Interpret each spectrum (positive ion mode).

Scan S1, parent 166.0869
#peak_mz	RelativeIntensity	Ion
103.0529	22
120.0808	665	C8H10N+ phenylalanine immonium
121.0824	42
149.0603	52	C9H9O2+ loss of NH3
166.0861	999	C9H12NO2+ precursor
Assignment: Best structure, with high confidence: Phenylalanine, NC(Cc1ccccc1)C(=O)O (C9H11NO2, [M+H]+). Class: Carboxylic acids and derivatives. Confidence 0.93. tR 0.9 min.
Structure candidates for C9H11NO2 [M+H]+, most likely first: Phenylalanine, NC(Cc1ccccc1)C(=O)O 93%; none of these 7%

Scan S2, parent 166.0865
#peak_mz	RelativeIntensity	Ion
120.0803	673	C8H10N+ phenylalanine immonium
121.0850	51
166.0855	999	C9H12NO2+ precursor
Assignment: Best structure, with high confidence: Phenylalanine, NC(Cc1ccccc1)C(=O)O (C9H11NO2, [M+H]+). Confidence 0.93. tR 0.9 min.
Structure candidates for C9H11NO2 [M+H]+, most likely first: Phenylalanine, NC(Cc1ccccc1)C(=O)O 93%; none of these 7%

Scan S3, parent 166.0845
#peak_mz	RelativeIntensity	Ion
120.0805	951	C8H10N+ phenylalanine immonium
121.0837	78
149.0579	35
166.0861	999	C9H12NO2+ precursor
Assignment: Best structure, with high confidence: Phenylalanine, NC(Cc1ccccc1)C(=O)O (C9H11NO2, [M+H]+). Class: Carboxylic acids and derivatives. Confidence 0.93. tR 0.9 min.
Structure candidates for C9H11NO2 [M+H]+, most likely first: Phenylalanine, NC(Cc1ccccc1)C(=O)O 93%; none of these 7%

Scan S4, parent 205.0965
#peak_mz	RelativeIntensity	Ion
132.0762	48
146.0601	128	C9H8NO+ loss of C2H5NO
159.0885	34
160.0932	31
170.0659	58
188.0704	999	C11H10NO2+ loss of NH3
189.0729	142
205.0965	369	C11H13N2O2+ precursor
Assignment: [M+H]+ of Tryptophan (C11H12N2O2); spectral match. NC(Cc1c[nH]c2ccccc12)C(=O)O Ambiguous: O=C(O)CNCc1c[nH]c2ccccc12 fits too. tR 1.8 min.

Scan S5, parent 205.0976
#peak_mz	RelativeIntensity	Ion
146.0607	47	C9H8NO+ loss of C2H5NO
159.0919	47	C10H11N2+ tryptophan immonium
188.0701	999	C11H10NO2+ loss of NH3
189.0729	109
205.0972	305	C11H13N2O2+ precursor
Assignment: Putatively Tryptophan (C11H12N2O2, [M+H]+): c12ccccc1[nH]cc2CC(N)C(=O)O. tR 1.8 min.

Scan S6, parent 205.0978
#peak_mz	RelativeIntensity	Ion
144.0819	31	C10H10N+ loss of CH3NO2
146.0609	92	C9H8NO+ loss of C2H5NO
159.0941	47
188.0706	999	C11H10NO2+ loss of NH3
189.0737	102
205.0965	267	C11H13N2O2+ precursor
Assignment: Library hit: Tryptophan; C11H12N2O2; [M+H]+; NC(Cc1c[nH]c2ccccc12)C(=O)O. tR 1.8 min.

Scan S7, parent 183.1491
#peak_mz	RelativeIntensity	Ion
113.9641	26
137.0588	46
155.9955	28
156.1378	551	C9H18NO+ loss of HCN
157.1412	33
183.1485	999	C10H19N2O+ precursor
Assignment: Ion C10H19N2O+, likely [M+H]+ of C10H18N2O; structure open. Confidence 0.93. tR 3.4 min.

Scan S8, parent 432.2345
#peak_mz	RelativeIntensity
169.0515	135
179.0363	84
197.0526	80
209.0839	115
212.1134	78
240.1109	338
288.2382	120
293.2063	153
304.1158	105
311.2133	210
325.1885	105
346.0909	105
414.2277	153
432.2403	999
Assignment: Not annotated. tR 4.0 min.

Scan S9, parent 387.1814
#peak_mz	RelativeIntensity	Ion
105.0691	999	C8H9+
106.0708	76
121.0634	189	C8H9O+
147.0646	50	C6H11O4+
267.1218	37
387.1776	131	C22H27O6+ precursor
Assignment: Ion C22H27O6+, likely [M+H]+ of C22H26O6; structure open. Confidence 0.90. tR 4.8 min.
Structure candidates for C22H26O6 [M+H]+, most likely first: Cc1ccc(C2OC3COC(c4ccc(C)cc4)OC3C(C(O)CO)O2)cc1 51%; Cc1ccc(C2OCC(C3OC(c4ccc(C)cc4)OC3C(O)CO)O2)cc1 5%; Cc1ccc(C2OCC(C(O)C(O)C3COC(c4ccc(C)cc4)O3)O2)cc1 4%; none of these 40%

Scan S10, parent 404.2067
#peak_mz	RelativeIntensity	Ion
91.0422	87
93.0688	99	C7H9+
105.0686	999	C8H9+
106.0732	93
121.0630	490
122.0635	111
129.0527	156
147.0660	152	C6H11O4+
267.1214	245	C14H19O5+ loss of C8H11NO
268.1298	81
281.1032	180	C14H17O6+ loss of C8H13N
369.1580	77
387.1806	875	C22H27O6+ loss of NH3
388.1815	328
Assignment: Ion C22H30NO6+, likely [M+NH4]+ of C22H26O6; structure open. Confidence 0.95. tR 4.8 min.
Structure candidates for C22H26O6 [M+NH4]+, most likely first: Cc1ccc(C2OC3COC(c4ccc(C)cc4)OC3C(C(O)CO)O2)cc1 47%; Cc1cccc(C2OC3COC(c4cccc(C)c4)OC3C(C(O)CO)O2)c1 6%; Cc1ccccc1C1OC2COC(c3ccccc3C)OC2C(C(O)CO)O1 5%; Cc1ccc(C2OCC(C3OC(c4ccc(C)cc4)OC3C(O)CO)O2)cc1 4%; none of these 38%

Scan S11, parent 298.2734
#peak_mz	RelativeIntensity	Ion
197.1875	51
198.1835	62	C12H24NO+ loss of C6H12O
240.0805	45
250.9029	48
260.2350	84
263.2680	49
272.1548	47
274.1452	40
278.2502	90
280.2626	999	C18H34NO+ loss of H2O
281.2556	85
298.2718	220	C18H36NO2+ precursor
Assignment: Ion formula C18H36NO2+; adduct and structure open. Confidence 0.98. tR 4.9 min.
Structure candidates for C18H35NO2 [M+H]+, most likely first: Cassine, CC(=O)CCCCCCCCCCC1CCC(O)C(C)N1 16%; none of these 84%

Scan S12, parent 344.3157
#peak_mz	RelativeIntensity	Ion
213.9798	99
226.2225	101
242.2485	145	C15H32NO+ loss of C5H10O2
266.1678	75
269.1359	97
278.2854	317	C19H36N+ loss of CH6O3
306.2827	127
308.2945	999	C20H38NO+ loss of 2 H2O
309.3015	106
325.2705	94
326.3036	487	C20H40NO2+ loss of H2O
327.3131	211
341.1295	101
344.3170	446	C20H42NO3+ precursor
Assignment: Ion C20H42NO3+, likely [M+H]+ of C20H41NO3; structure open. Confidence 0.93. tR 5.4 min.

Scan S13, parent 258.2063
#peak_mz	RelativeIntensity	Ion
76.0385	593	C2H6NO2+ loss of C12H22O
77.0394	24
95.0844	95	C7H11+ loss of C7H17NO3
109.1005	70	C8H13+ loss of C6H15NO3
123.1159	46	C9H15+ loss of C5H13NO3
183.1743	726	C12H23O+ loss of C2H5NO2
184.1766	120
240.1930	33
258.2051	999	C14H28NO3+ precursor
Assignment: Ion formula C14H28NO3+; adduct and structure open. Confidence 1.00. tR 5.5 min.

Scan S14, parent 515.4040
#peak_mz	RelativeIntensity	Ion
76.0366	46
183.1744	136	C12H23O+
258.2060	999	C14H28NO3+
259.2097	109
Assignment: Ion formula C28H55N2O6+; adduct and structure open. Confidence 0.99. tR 5.5 min.

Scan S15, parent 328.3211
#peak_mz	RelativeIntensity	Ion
110.0944	35
114.0887	30
121.1011	36
239.2463	42
281.3213	49
292.3106	48
309.2158	56
310.3092	999	C20H40NO+ loss of H2O
311.3103	195
312.3126	34
315.1433	43
328.3252	109
Assignment: Ion formula C20H42NO2+; adduct and structure open. Confidence 0.98. tR 6.0 min.
Structure candidates for C20H41NO2 [M+H]+, most likely first: N,N-Dimethylsphingosine, CCCCCCCCCCCCCC=CC(O)C(CO)N(C)C 14%; 6-(tetradecylamino)hexanoic acid, CCCCCCCCCCCCCCNCCCCCC(=O)O 5%; 2-aminoicosanoic acid, CCCCCCCCCCCCCCCCCCC(N)C(=O)O 4%; none of these 77%

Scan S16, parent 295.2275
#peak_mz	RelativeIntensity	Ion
107.0823	148
119.0814	85
121.1056	134
127.1121	111	C8H15O+ loss of C10H16O2
141.0873	83
159.1097	80
161.1335	111	C12H17+ loss of C6H14O3
163.1107	81	C11H15O+ loss of C7H16O2
167.1071	85	C10H15O2+ loss of C8H16O
179.1423	465	C12H19O+ loss of C6H12O2
180.1445	93
183.1248	94
277.2148	999	C18H29O2+ loss of H2O
295.2258	147	C18H31O3+ precursor
Assignment: Ion formula C18H31O3+; adduct and structure open. Confidence 0.98. tR 6.1 min.

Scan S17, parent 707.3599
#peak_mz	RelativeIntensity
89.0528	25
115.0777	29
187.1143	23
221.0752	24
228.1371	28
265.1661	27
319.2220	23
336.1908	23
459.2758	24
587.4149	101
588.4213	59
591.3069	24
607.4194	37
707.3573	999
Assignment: Unassigned. tR 6.2 min.

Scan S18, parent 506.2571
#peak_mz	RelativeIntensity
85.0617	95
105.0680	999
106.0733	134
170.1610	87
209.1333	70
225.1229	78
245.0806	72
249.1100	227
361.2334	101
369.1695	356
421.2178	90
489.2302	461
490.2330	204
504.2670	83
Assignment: Unknown. tR 6.9 min.

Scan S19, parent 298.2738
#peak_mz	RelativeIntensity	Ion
83.0865	103	C6H11+
97.0991	89
104.0763	79
109.0985	97
110.1060	52
118.0876	56
123.1221	79
137.1332	70	C10H17+ loss of C8H19NO2
209.1098	63
239.2377	357	C16H31O+ loss of C2H5NO
257.2470	999	C16H33O2+ loss of C2H3N
258.2540	53
263.2388	73
275.2628	103
Assignment: Ion formula C18H36NO2+; adduct and structure open. Confidence 0.95. tR 7.5 min.

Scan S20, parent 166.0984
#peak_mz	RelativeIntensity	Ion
124.0860	255	C6H10N3+ loss of C2H2O
125.0655	16
125.0869	56
166.0977	999	C8H12N3O+ precursor
Assignment: Ion C8H12N3O+, likely [M+H]+ of C8H11N3O; structure open. Confidence 1.00. tR 8.3 min.
Structure candidates for C8H11N3O [M+H]+, most likely first: N-(4,6-dimethylpyrimidin-2-yl)acetamide, CC(=O)Nc1nc(C)cc(C)n1 5%; N-(2,5-dimethylpyrimidin-4-yl)acetamide, CC(=O)Nc1nc(C)ncc1C (in silico) 5%; none of these 90%

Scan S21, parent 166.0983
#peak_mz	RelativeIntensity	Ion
83.0615	78	C4H7N2+ loss of C4H5NO
123.0763	60
124.0876	119	C6H10N3+ loss of C2H2O
125.0756	89
127.0856	19	C6H11N2O+ loss of C2HN
148.0916	31
166.0975	999	C8H12N3O+ precursor
Assignment: Ion formula C8H12N3O+; adduct and structure open. Confidence 1.00. tR 8.6 min.

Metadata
Sample origin: Homo sapiens
Instrument: maXis
Preparation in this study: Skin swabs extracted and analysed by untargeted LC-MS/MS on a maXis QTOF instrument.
Material: skin swab
Clinical group: psoriasis
Data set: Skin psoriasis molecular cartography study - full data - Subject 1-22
Tags: Skin, Psoriasis
